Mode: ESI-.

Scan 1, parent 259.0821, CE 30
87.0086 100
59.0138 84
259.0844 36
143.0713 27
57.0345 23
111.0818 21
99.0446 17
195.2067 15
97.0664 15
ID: The ion is C11H15O7-. RT = 13.3 min.
Peak assignments: 57.0345 = C3H5O- | 59.0138 = C2H3O2- | 87.0086 = C3H3O3- | 97.0664 = C6H9O- | 99.0446 = C5H7O2- | 111.0818 = C7H11O- | 143.0713 = C7H11O3- | 259.0844 = precursor

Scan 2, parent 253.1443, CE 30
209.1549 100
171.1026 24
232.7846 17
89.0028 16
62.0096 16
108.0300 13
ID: C14H21O4-; most likely C14H22O4 as [M-H]-. No structure assigned. RT = 13.3 min.
Candidates for C14H22O4 [M-H]-, with the chance of each: C=C1C(=O)OC(CCCCCCCC)C1C(=O)O (0.45) | 4-methyl-2-octyl-5-oxo-2H-furan-3-carboxylic acid, CCCCCCCCC1OC(=O)C(C)=C1C(=O)O (0.04) | other (0.51)
Peak assignments: 171.1026 = C9H15O3- loss of C5H6O | 209.1549 = C13H21O2- loss of CO2

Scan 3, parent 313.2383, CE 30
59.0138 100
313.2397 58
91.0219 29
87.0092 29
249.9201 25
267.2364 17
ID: The ion is C18H33O4-. RT = 13.4 min.
Peak assignments: 59.0138 = C2H3O2- | 87.0092 = C3H3O3- | 313.2397 = precursor

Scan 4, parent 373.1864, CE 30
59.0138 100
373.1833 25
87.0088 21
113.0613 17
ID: The ion is C18H29O8-. RT = 13.4 min.
Peak assignments: 59.0138 = C2H3O2- | 87.0088 = C3H3O3- | 113.0613 = C6H9O2- | 373.1833 = precursor

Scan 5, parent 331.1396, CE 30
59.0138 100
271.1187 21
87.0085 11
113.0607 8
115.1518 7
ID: The ion is C15H23O8-. RT = 13.3 min.
Peak assignments: 59.0138 = C2H3O2- | 87.0085 = C3H3O3- | 113.0607 = C6H9O2- | 271.1187 = C13H19O6- loss of C2H4O2

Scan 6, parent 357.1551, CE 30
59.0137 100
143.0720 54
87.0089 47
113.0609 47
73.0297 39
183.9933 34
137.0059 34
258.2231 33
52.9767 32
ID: The ion is C17H25O8-. RT = 13.4 min.
Peak assignments: 59.0137 = C2H3O2- | 73.0297 = C3H5O2- | 87.0089 = C3H3O3- | 113.0609 = C6H9O2- | 143.0720 = C7H11O3-

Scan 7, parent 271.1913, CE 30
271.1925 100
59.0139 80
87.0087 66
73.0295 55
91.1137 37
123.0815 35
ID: The ion is C15H27O4-. RT = 13.3 min.
Peak assignments: 59.0139 = C2H3O2- | 73.0295 = C3H5O2- | 87.0087 = C3H3O3- | 123.0815 = C8H11O- | 271.1925 = precursor

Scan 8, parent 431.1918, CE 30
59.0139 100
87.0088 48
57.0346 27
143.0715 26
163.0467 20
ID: The ion is C20H31O10-. RT = 13.4 min.
Peak assignments: 57.0346 = C3H5O- | 59.0139 = C2H3O2- | 87.0088 = C3H3O3- | 143.0715 = C7H11O3-

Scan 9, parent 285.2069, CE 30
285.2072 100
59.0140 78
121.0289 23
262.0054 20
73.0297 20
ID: The ion is C16H29O4-. RT = 13.3 min.
Peak assignments: 59.0140 = C2H3O2- | 73.0297 = C3H5O2- | 121.0289 = C7H5O2- | 285.2072 = precursor

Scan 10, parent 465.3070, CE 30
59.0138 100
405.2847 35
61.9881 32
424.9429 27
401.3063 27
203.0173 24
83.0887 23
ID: No annotation. RT = 13.3 min

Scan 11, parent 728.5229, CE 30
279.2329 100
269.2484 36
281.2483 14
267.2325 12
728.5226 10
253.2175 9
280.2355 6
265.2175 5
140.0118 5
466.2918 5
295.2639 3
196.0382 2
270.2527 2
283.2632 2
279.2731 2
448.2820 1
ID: Lipid: PE 17:0_18:2 (C40H76NO8P, [M-H]-). RT = 13.4 min.
Peak assignments: 140.0118 = C2H7NO4P- | 253.2175 = C16H29O2- | 265.2175 = C17H29O2- | 267.2325 = C17H31O2- | 269.2484 = C17H33O2- | 279.2329 = C18H31O2- | 281.2483 = C18H33O2- | 728.5226 = precursor

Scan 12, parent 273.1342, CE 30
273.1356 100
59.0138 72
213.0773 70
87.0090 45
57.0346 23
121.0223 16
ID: The ion is C13H21O6-. RT = 13.3 min.
Peak assignments: 57.0346 = C3H5O- | 59.0138 = C2H3O2- | 87.0090 = C3H3O3- | 213.0773 = C10H13O5- loss of C3H8O | 273.1356 = precursor

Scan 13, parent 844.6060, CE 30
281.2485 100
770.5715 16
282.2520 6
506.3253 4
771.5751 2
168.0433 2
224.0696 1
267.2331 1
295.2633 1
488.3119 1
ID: Level 3: PC 18:1_18:1 | C44H84NO8P | [M+CH3COO]-. Double-bond positions are not determined. RT = 13.4 min.
Peak assignments: 281.2485 = C18H33O2- | 506.3253 = C25H49NO7P- | 770.5715 = C43H81NO8P- loss of C3H6O2

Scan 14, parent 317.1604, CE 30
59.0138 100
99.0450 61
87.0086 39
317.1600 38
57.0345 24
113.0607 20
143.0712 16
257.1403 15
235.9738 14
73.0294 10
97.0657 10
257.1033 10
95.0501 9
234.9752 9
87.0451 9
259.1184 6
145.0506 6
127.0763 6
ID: Ion formula probably C15H25O7-. RT = 13.3 min.
Peak assignments: 57.0345 = C3H5O- | 59.0138 = C2H3O2- | 73.0294 = C3H5O2- | 87.0086 = C3H3O3- | 87.0451 = C4H7O2- | 95.0501 = C6H7O- | 97.0657 = C6H9O- | 99.0450 = C5H7O2- | 113.0607 = C6H9O2- | 127.0763 = C7H11O2- | 143.0712 = C7H11O3- | 145.0506 = C6H9O4- | 257.1033 = C12H17O6- loss of C3H8O | 257.1403 = C13H21O5- loss of C2H4O2 | 259.1184 = C12H19O6- loss of C3H6O | 317.1600 = precursor

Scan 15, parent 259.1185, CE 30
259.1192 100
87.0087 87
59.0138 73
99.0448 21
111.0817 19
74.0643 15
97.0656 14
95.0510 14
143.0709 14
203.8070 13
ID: The ion is C12H19O6-. RT = 13.4 min.
Peak assignments: 59.0138 = C2H3O2- | 87.0087 = C3H3O3- | 95.0510 = C6H7O- | 97.0656 = C6H9O- | 99.0448 = C5H7O2- | 111.0817 = C7H11O- | 143.0709 = C7H11O3- | 259.1192 = precursor

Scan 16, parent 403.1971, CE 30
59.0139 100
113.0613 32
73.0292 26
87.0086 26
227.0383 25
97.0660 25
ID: The ion is C19H31O9-. RT = 13.4 min.
Peak assignments: 59.0139 = C2H3O2- | 73.0292 = C3H5O2- | 87.0086 = C3H3O3- | 97.0660 = C6H9O- | 113.0613 = C6H9O2-

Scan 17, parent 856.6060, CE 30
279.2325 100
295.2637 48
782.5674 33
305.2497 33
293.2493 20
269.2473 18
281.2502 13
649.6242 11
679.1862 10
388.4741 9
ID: PC 37:3, C45H84NO8P, [M+CH3COO]-; phosphatidylcholine by its class-specific fragments. RT = 13.4 min.
Peak assignments: 279.2325 = C18H31O2- | 293.2493 = C19H33O2- | 295.2637 = C19H35O2-

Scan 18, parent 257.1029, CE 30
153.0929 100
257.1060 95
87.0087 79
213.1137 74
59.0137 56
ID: The ion is C12H17O6-. RT = 13.4 min.
Peak assignments: 59.0137 = C2H3O2- | 87.0087 = C3H3O3- | 153.0929 = C9H13O2- | 213.1137 = C11H17O4- loss of CO2 | 257.1060 = precursor

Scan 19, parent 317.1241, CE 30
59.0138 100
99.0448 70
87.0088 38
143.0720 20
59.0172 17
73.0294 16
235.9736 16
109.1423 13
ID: The ion is C14H21O8-. RT = 13.4 min.
Peak assignments: 59.0138 = C2H3O2- | 73.0294 = C3H5O2- | 87.0088 = C3H3O3- | 99.0448 = C5H7O2- | 143.0720 = C7H11O3-

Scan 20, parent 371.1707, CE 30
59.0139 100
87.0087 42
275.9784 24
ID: The ion is C18H27O8-. RT = 13.4 min.
Peak assignments: 59.0139 = C2H3O2- | 87.0087 = C3H3O3-

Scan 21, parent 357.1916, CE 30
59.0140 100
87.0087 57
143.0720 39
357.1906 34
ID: The ion is C18H29O7-. RT = 13.4 min.
Peak assignments: 59.0140 = C2H3O2- | 87.0087 = C3H3O3- | 143.0720 = C7H11O3- | 357.1906 = precursor

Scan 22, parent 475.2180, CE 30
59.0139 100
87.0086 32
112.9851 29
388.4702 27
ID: The ion is C22H35O11-. Another ion of the same compound would help confirm this. RT = 13.3 min.
Peak assignments: 59.0139 = C2H3O2- | 87.0086 = C3H3O3-

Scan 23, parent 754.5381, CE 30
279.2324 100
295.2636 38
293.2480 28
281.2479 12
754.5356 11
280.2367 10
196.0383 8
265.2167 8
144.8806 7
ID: [M-H]- of PE 18:2_19:1, C42H78NO8P (rule-based lipid annotation). RT = 13.3 min.
Peak assignments: 196.0383 = C5H11NO5P- | 265.2167 = C17H29O2- | 279.2324 = C18H31O2- | 281.2479 = C18H33O2- | 293.2480 = C19H33O2- | 295.2636 = C19H35O2- | 754.5356 = precursor

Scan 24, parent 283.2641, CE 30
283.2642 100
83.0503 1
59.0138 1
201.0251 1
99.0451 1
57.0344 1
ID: C18H35O2-; most likely C18H36O2 as [M-H]-. No structure assigned. Likely class: Fatty Acyls. RT = 13.4 min.
Peak assignments: 57.0344 = C3H5O- | 59.0138 = C2H3O2- | 83.0503 = C5H7O- | 99.0451 = C5H7O2- | 283.2642 = precursor

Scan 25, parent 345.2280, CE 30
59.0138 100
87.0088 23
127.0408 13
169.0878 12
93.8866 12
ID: The ion is C18H33O6-. RT = 13.4 min.
Peak assignments: 59.0138 = C2H3O2- | 87.0088 = C3H3O3- | 127.0408 = C6H7O3- | 169.0878 = C9H13O3-

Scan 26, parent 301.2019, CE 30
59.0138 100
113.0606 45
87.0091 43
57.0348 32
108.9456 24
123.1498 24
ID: The ion is C16H29O5-. RT = 13.4 min.
Peak assignments: 57.0348 = C3H5O- | 59.0138 = C2H3O2- | 87.0091 = C3H3O3- | 113.0606 = C6H9O2-

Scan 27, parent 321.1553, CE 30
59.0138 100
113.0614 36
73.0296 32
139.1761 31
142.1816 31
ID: The ion is C14H25O8-. RT = 13.3 min.
Peak assignments: 59.0138 = C2H3O2- | 73.0296 = C3H5O2- | 113.0614 = C6H9O2-

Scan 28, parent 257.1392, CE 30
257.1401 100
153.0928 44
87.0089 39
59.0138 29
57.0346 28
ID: The ion is C13H21O5-. RT = 13.3 min.
Peak assignments: 57.0346 = C3H5O- | 59.0138 = C2H3O2- | 87.0089 = C3H3O3- | 153.0928 = C9H13O2- | 257.1401 = precursor

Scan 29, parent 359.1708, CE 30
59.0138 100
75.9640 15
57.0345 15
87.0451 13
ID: The ion is C17H27O8-. RT = 13.4 min.
Peak assignments: 57.0345 = C3H5O- | 59.0138 = C2H3O2- | 87.0451 = C4H7O2-

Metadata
Source: Caenorhabditis elegans
Instrument: Thermo Orbitrap ID-X Tribrid
Time: day 1 adult
Medium: NGM plates with OP50, 51 mM NaCl
Method: negative mode lipidomics, C18
Material: whole worms (day 1 adults)
Genotype: osm-8(dr170) mutant
This injection: sample source: C.Elegans tissue
Study: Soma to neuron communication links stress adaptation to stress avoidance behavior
